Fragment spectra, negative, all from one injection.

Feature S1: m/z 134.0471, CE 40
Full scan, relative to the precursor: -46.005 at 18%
| 64.899 | 0.04 |
| 92.026 | 0.09 | "C4H2N3- loss of CH2N2"
| 107.036 | 0.35 | "C4H3N4- loss of HCN"
| 134.047 | 1.00 | "C5H4N5- precursor"
Annotation?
The ion is C5H4N5-. RT = 4.1 min

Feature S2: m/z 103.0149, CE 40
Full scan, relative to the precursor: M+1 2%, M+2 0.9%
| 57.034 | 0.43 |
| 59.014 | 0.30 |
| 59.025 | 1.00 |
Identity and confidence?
Likely formula C2H4N2O3 ([M-H]-, ion C2H3N2O3-). RT = 5.1 min.
Candidates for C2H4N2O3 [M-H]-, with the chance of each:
Allophanic acid, NC(=O)NC(=O)O 13%
3-hydroxydiaziridine-3-carboxylic acid, O=C(O)C1(O)NN1 3%
2-amino-2-hydroxyiminoacetic acid, NC(=NO)C(=O)O 3%
other 81%

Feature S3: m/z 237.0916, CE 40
| 79.957 | 0.34 |
| 80.965 | 0.02 | "HO3S- loss of C8H16N2O"
| 102.932 | 0.03 |
| 106.980 | 0.03 | "C2H3O3S- loss of C6H14N2O"
| 115.920 | 0.02 |
| 116.920 | 0.01 |
| 117.919 | 0.07 |
| 150.129 | 0.02 |
| 193.135 | 0.07 |
| 200.971 | 0.03 |
| 207.080 | 0.01 | "C7H15N2O3S- loss of CH2O"
| 237.091 | 1.00 | "C8H17N2O4S- precursor"
Best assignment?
Likely formula C8H18N2O4S ([M-H]-, ion C8H17N2O4S-). Likely class: Diazinanes. RT = 4.7 min.
Candidates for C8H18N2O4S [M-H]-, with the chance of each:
4-(2-Hydroxyethyl)-1-piperazineethanesulfonic acid, O=S(=O)(O)CCN1CCN(CCO)CC1 44%
other 56%

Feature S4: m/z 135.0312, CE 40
| 63.990 | 0.06 |
| 65.014 | 0.11 | "C3HN2- loss of C2H2N2O"
| 87.045 | 0.10 |
| 92.026 | 1.00 | "C4H2N3- loss of HNCO"
| 98.008 | 0.06 |
| 99.926 | 0.21 |
| 135.031 | 0.92 | "C5H3N4O- precursor"
Best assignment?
The ion is C5H3N4O-. RT = 5.1 min

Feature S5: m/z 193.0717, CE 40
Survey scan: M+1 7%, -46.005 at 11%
| 55.019 | 0.09 | "C3H3O- loss of C4H10O5"
| 57.034 | 0.06 | "C3H5O- loss of C4H8O5"
| 59.014 | 1.00 | "C2H3O2- loss of C5H10O4"
| 71.014 | 0.34 | "C3H3O2- loss of C4H10O4"
| 72.993 | 0.04 | "C2HO3- loss of C5H12O3"
| 73.030 | 0.24 | "C3H5O2- loss of C4H8O4"
| 83.014 | 0.18 | "C4H3O2- loss of C3H10O4"
| 85.030 | 0.28 | "C4H5O2- loss of C3H8O4"
| 87.009 | 0.04 | "C3H3O3- loss of C4H10O3"
| 93.034 | 0.07 | "C6H5O- loss of CH8O5"
| 99.009 | 0.08 | "C4H3O3- loss of C3H10O3"
| 101.024 | 0.71 | "C4H5O3- loss of C3H8O3"
| 113.024 | 0.23 | "C5H5O3- loss of C2H8O3"
| 114.934 | 0.07 |
| 137.025 | 0.04 |
| 161.045 | 0.08 | "C6H9O5- loss of CH4O"
| 165.092 | 0.07 |
| 174.901 | 0.49 |
| 175.909 | 0.08 |
| 193.070 | 0.29 | "C7H13O6- precursor"
Identity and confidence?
The ion is C7H13O6-. Likely class: Organooxygen compounds. RT = 5.1 min

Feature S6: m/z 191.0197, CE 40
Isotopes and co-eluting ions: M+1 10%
| 57.034 | 0.42 | "C3H5O- loss of C3H2O6"
| 67.019 | 0.17 | "C4H3O- loss of C2H4O6"
| 71.014 | 0.56 | "C3H3O2- loss of C3H4O5"
| 85.030 | 0.26 | "C4H5O2- loss of C2H2O5"
| 99.009 | 0.54 | "C4H3O3- loss of C2H4O4"
| 99.926 | 0.11 |
| 100.933 | 0.04 |
| 115.921 | 0.07 |
| 129.019 | 1.00 | "C5H5O4- loss of CH2O3"
| 175.077 | 0.05 |
| 191.019 | 0.05 | "C6H7O7- precursor"
What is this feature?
Likely formula C6H8O7 ([M-H]-, ion C6H7O7-). RT = 4.6 min.
Candidates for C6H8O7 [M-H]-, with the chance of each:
Citric acid, O=C(O)CC(O)(CC(=O)O)C(=O)O 30%
O=C(O)C1(O)C(=O)OC(CO)C1O 8%
Isocitric acid, O=C(O)CC(C(=O)O)C(O)C(=O)O 7%
galactaro-1,5-lactone, O=C1OC(C(=O)O)C(O)C(O)C1O 6%
O=C(O)C(O)C1OC(O)C(=O)C1O (in silico) 3%
other 46%

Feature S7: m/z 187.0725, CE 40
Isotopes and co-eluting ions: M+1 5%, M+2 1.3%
| 58.030 | 0.73 | "C2H4NO- loss of C5H7NO3"
| 84.045 | 0.04 | "C4H6NO- loss of C3H5NO3"
| 101.072 | 0.13 | "C4H9N2O- loss of C3H2O3"
| 109.041 | 0.08 | "C5H5N2O- loss of C2H6O3"
| 125.072 | 1.00 | "C6H9N2O- loss of CH2O3"
| 127.051 | 0.84 | "C5H7N2O2- loss of C2H4O2"
| 128.035 | 0.17 | "C5H6NO3- loss of C2H5NO"
| 143.083 | 0.11 | "C6H11N2O2- loss of CO2"
| 145.062 | 0.82 | "C5H9N2O3- loss of C2H2O"
| 169.062 | 0.26 | "C7H9N2O3- loss of H2O"
| 187.073 | 0.62 | "C7H11N2O4- precursor"
What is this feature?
Level 2: Aceglutamide | C7H12N2O4 | [M-H]- | CC(=O)NC(CCC(N)=O)C(=O)O. (Organic acids and derivatives > Carboxylic acids and derivatives). RT = 6.0 min

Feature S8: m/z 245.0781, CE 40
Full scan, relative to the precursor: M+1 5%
| 59.014 | 0.09 |
| 70.030 | 0.08 |
| 82.030 | 0.07 |
| 84.009 | 1.00 | "C3H2NO2- loss of C6H11NO4"
| 99.009 | 0.09 |
| 110.025 | 0.14 | "C5H4NO2- loss of C4H9NO4"
| 112.040 | 0.15 | "C5H6NO2- loss of C4H7NO4"
| 113.036 | 0.17 | "C4H5N2O2- loss of C5H8O4"
| 122.942 | 0.04 |
| 129.019 | 0.05 | "C5H5O4- loss of C4H8N2O2"
| 136.066 | 0.04 |
| 155.047 | 0.39 | "C6H7N2O3- loss of C3H6O3"
| 174.041 | 0.12 | "C6H8NO5- loss of C3H5NO"
| 230.223 | 0.04 |
| 245.081 | 0.29 | "C9H13N2O6- precursor"
Annotation?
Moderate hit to 5,6-Dihydrouridine, O=C1CCN(C2OC(CO)C(O)C2O)C(=O)N1; C9H14N2O6 as [M-H]-. The formula is firmer than the structure. (Organooxygen compounds). RT = 4.9 min

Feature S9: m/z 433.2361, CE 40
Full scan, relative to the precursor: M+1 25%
| 78.959 | 0.60 | "O3P-"
| 96.970 | 0.06 | "H2O4P-"
| 152.996 | 1.00 | "C3H6O5P-"
| 433.236 | 0.16 | "C21H38O7P- precursor"
Identity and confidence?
The ion is C21H38O7P-. Likely class: Glycerophospholipids. RT = 4.1 min

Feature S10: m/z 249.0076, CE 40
| 93.034 | 0.10 | "C6H5O- loss of C2H4O6S"
| 100.934 | 0.09 |
| 115.921 | 0.07 |
| 116.928 | 0.05 |
| 122.037 | 0.04 |
| 123.045 | 0.34 | "C7H7O2- loss of CH2O5S"
| 137.024 | 0.07 | "C7H5O3- loss of CH4O4S"
| 151.040 | 1.00 | "C8H7O3- loss of H2O4S"
| 169.051 | 0.24 | "C8H9O4- loss of SO3"
| 212.950 | 0.05 |
| 249.008 | 0.70 | "C8H9O7S- precursor"
Annotation?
Likely formula C8H10O7S ([M-H]-, ion C8H9O7S-). Likely class: Organic sulfuric acids and derivatives. RT = 5.2 min.
Candidates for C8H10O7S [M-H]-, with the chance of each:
O=S(=O)(O)Oc1cc(C(O)CO)ccc1O (in silico) 9%
3,4-Dihydroxyphenylglycol O-sulfate, O=S(=O)(O)Oc1ccc(C(O)CO)cc1O 9%
other 82%

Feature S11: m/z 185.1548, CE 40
| 71.050 | 0.04 | "C4H7O- loss of C7H14O"
| 113.061 | 0.04 | "C6H9O2- loss of C5H12"
| 141.092 | 0.10 | "C8H13O2- loss of C3H8"
| 141.129 | 0.04 | "C9H17O- loss of C2H4O"
| 185.155 | 1.00 | "C11H21O2- precursor"
Best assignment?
Likely formula C11H22O2 ([M-H]-, ion C11H21O2-). RT = 5.2 min

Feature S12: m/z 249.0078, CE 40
| 93.035 | 0.12 | "C6H5O- loss of C2H4O6S"
| 96.960 | 0.04 | "HO4S- loss of C8H8O3"
| 115.921 | 0.05 |
| 123.045 | 0.26 | "C7H7O2- loss of CH2O5S"
| 135.031 | 0.06 |
| 137.024 | 0.10 | "C7H5O3- loss of CH4O4S"
| 151.040 | 1.00 | "C8H7O3- loss of H2O4S"
| 169.051 | 0.21 | "C8H9O4- loss of SO3"
| 185.001 | 0.05 |
| 188.986 | 0.06 | "C6H5O5S- loss of C2H4O2"
| 249.008 | 0.65 | "C8H9O7S- precursor"
What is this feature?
Likely formula C8H10O7S ([M-H]-, ion C8H9O7S-). Likely class: Organic sulfuric acids and derivatives. RT = 4.2 min.
Candidates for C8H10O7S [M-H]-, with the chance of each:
O=S(=O)(O)Oc1cc(C(O)CO)ccc1O (in silico) 9%
3,4-Dihydroxyphenylglycol O-sulfate, O=S(=O)(O)Oc1ccc(C(O)CO)cc1O 9%
other 82%

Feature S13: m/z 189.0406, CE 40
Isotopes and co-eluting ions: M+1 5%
| 86.001 | 0.04 |
| 99.009 | 0.33 | "C4H3O3- loss of C3H6O3"
| 113.996 | 0.05 |
| 129.019 | 1.00 | "C5H5O4- loss of C2H4O2"
| 174.017 | 0.27 | "C6H6O6-•"
| 189.041 | 0.31 | "C7H9O6- precursor"
Annotation?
The ion is C7H9O6-. RT = 5.4 min

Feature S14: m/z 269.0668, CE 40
| 59.014 | 0.38 | "C2H3O2-"
| 62.091 | 0.07 |
| 71.014 | 0.26 | "C3H3O2- loss of C9H10O5"
| 75.008 | 0.25 | "C2H3O3- loss of C10H10O4"
| 85.030 | 0.48 | "C4H5O2- loss of C8H8O5"
| 87.009 | 0.16 | "C3H3O3- loss of C9H10O4"
| 87.063 | 0.08 |
| 89.025 | 0.08 | "C3H5O3- loss of C9H8O4"
| 93.035 | 1.00 | "C6H5O- loss of C6H8O6"
| 95.013 | 0.09 | "C5H3O2- loss of C7H10O5"
| 99.009 | 0.17 | "C4H3O3- loss of C8H10O4"
| 113.024 | 0.79 | "C5H5O3- loss of C7H8O4"
| 115.920 | 0.09 |
| 116.928 | 0.22 |
| 117.019 | 0.11 | "C4H5O4- loss of C8H8O3"
| 129.019 | 0.10 | "C5H5O4- loss of C7H8O3"
| 138.131 | 0.07 |
| 175.024 | 0.16 | "C6H7O6- loss of C6H6O"
| 203.802 | 0.09 |
| 269.066 | 0.24 | "C12H13O7- precursor"
What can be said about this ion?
C12H14O7, seen as [M-H]-. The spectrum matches Phenyl glucuronide, O=C(O)C1OC(Oc2ccccc2)C(O)C(O)C1O (MSI level 2). A positional isomer or stereoisomer could give the same spectrum. (Organooxygen compounds). RT = 4.1 min

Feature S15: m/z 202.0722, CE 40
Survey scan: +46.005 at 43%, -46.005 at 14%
| 55.019 | 0.20 | "C3H3O- loss of C5H9NO4"
| 58.029 | 0.29 | "C2H4NO- loss of C6H8O4"
| 58.063 | 0.14 |
| 59.014 | 0.28 | "C2H3O2- loss of C6H9NO3"
| 59.045 | 0.14 |
| 83.014 | 0.16 | "C4H3O2- loss of C4H9NO3"
| 86.024 | 0.17 | "C3H4NO2- loss of C5H8O3"
| 99.926 | 0.18 |
| 100.040 | 0.55 | "C4H6NO2- loss of C4H6O3"
| 110.061 | 0.37 | "C6H8NO- loss of C2H4O4"
| 112.041 | 1.00 | "C5H6NO2- loss of C3H6O3"
| 115.021 | 0.84 |
| 116.024 | 0.51 |
| 116.929 | 0.98 |
| 128.035 | 0.27 | "C5H6NO3- loss of C3H6O2"
What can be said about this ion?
The ion is C8H12NO5-. RT = 4.1 min

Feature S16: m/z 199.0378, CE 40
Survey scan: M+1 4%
| 62.964 | 0.93 |
| 80.975 | 0.41 | "H2O3P- loss of C5H10O3"
| 199.038 | 1.00 | "C5H12O6P- precursor"
What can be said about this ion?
Ion formula probably C5H12O6P-. RT = 6.2 min.
Candidates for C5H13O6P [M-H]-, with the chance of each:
OCC(CO)(CO)COP(O)O 24%
other 76%

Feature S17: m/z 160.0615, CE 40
| 72.046 | 0.15 | "C3H6NO- loss of C3H4O3"
| 74.025 | 1.00 | "C2H4NO2- loss of C4H6O2"
| 78.959 | 0.08 |
| 98.061 | 0.06 | "C5H8NO- loss of CH2O3"
| 100.926 | 0.08 |
| 112.045 | 0.08 |
| 113.926 | 0.42 |
| 116.036 | 0.28 | "C4H6NO3- loss of C2H4O"
| 116.929 | 0.12 |
| 116.945 | 0.28 |
| 142.891 | 0.28 |
| 160.062 | 0.07 | "C6H10NO4- precursor"
Which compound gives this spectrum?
Likely formula C6H11NO4 ([M-H]-, ion C6H10NO4-). Likely class: Carboxylic acids and derivatives. RT = 5.2 min.
Candidates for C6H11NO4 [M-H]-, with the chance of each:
N-acetyl-threonine, CC(=O)NC(C(=O)O)C(C)O 7%
3-hydroxybutyroyl glycine, CC(O)CC(=O)NCC(=O)O 7%
other 86%

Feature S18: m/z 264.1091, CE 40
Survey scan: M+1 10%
| 59.014 | 0.18 | "C2H3O2-"
| 60.993 | 1.00 | "CHO3-"
| 178.051 | 0.26 | "C9H8NO3- loss of CH10O4"
Identity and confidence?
Ion formula probably C10H18NO7-. RT = 6.1 min

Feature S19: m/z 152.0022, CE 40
| 79.957 | 0.35 |
| 80.965 | 0.07 | "HO3S- loss of C3H5NO"
| 88.040 | 0.03 | "C3H6NO2- loss of O2S"
| 106.981 | 0.24 | "C2H3O3S- loss of CH3NO"
| 122.037 | 0.14 |
| 137.020 | 0.02 |
| 152.002 | 1.00 | "C3H6NO4S- precursor"
Identity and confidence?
Likely formula C3H7NO4S ([M-H]-, ion C3H6NO4S-). Likely class: Organic sulfonic acids and derivatives. RT = 4.3 min.
Candidates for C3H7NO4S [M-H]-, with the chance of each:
2-formamidoethanesulfonic acid, O=CNCCS(=O)(=O)O (in silico) 16%
other 84%

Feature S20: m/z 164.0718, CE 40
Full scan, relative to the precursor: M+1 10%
| 72.009 | 0.34 | "C2H2NO2- loss of C7H8"
| 91.055 | 0.06 | "C7H7- from *Cc1ccccc1"
| 103.055 | 0.19 | "C8H7- loss of CH3NO2"
| 147.045 | 1.00 | "C9H7O2- loss of NH3"
| 164.072 | 0.60 | "C9H10NO2- precursor"
Identity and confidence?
Phenylalanine, NC(Cc1ccccc1)C(=O)O; C9H11NO2, [M-H]-. No standard was run. Likely class: Carboxylic acids and derivatives. RT = 5.4 min.
Candidates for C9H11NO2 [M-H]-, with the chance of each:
Phenylalanine, NC(Cc1ccccc1)C(=O)O 97%
other 3%

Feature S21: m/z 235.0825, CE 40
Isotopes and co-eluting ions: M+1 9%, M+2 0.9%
| 55.019 | 0.04 | "C3H3O- loss of C6H12O6"
| 57.034 | 0.12 | "C3H5O- loss of C6H10O6"
| 59.014 | 0.07 | "C2H3O2- loss of C7H12O5"
| 71.014 | 0.08 | "C3H3O2- loss of C6H12O5"
| 72.993 | 0.05 | "C2HO3- loss of C7H14O4"
| 75.009 | 0.64 | "C2H3O3- loss of C7H12O4"
| 83.014 | 0.03 | "C4H3O2- loss of C5H12O5"
| 85.030 | 0.48 | "C4H5O2- loss of C5H10O5"
| 87.008 | 0.03 | "C3H3O3- loss of C6H12O4"
| 95.014 | 0.06 | "C5H3O2- loss of C4H12O5"
| 112.016 | 0.03 |
| 113.024 | 0.19 | "C5H5O3- loss of C4H10O4"
| 129.019 | 0.03 | "C5H5O4- loss of C4H10O3"
| 157.014 | 0.03 | "C6H5O5- loss of C3H10O2"
| 173.081 | 0.04 | "C8H13O4- loss of CH2O3"
| 175.061 | 0.04 | "C7H11O5- loss of C2H4O2"
| 190.849 | 0.03 |
| 217.071 | 0.07 | "C9H13O6- loss of H2O"
| 220.147 | 0.12 |
| 235.083 | 1.00 | "C9H15O7- precursor"
Identity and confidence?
Likely formula C9H16O7 ([M-H]-, ion C9H15O7-). Likely class: Organooxygen compounds. RT = 4.2 min

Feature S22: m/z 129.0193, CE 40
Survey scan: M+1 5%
| 57.034 | 1.00 | "C3H5O- loss of C2O3"
| 94.111 | 0.73 |
Best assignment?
The ion is C5H5O4-. This ion alone may not settle the call. RT = 5.4 min

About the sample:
Acquired on: Thermo Q Exactive HF-X Orbitrap
Preparation in this study: Serum extracted with 10 volumes ice-cold 80% methanol with 13C6-hippuric acid internal standard; HILIC (SeQuant ZIC-pHILIC) LC-MS on Q Exactive HF-X, full MS with polarity switching; pooled QC with data-dependent MS/MS.
Run type: pooled QC
Method: negative ion data-dependent MS/MS
Sample: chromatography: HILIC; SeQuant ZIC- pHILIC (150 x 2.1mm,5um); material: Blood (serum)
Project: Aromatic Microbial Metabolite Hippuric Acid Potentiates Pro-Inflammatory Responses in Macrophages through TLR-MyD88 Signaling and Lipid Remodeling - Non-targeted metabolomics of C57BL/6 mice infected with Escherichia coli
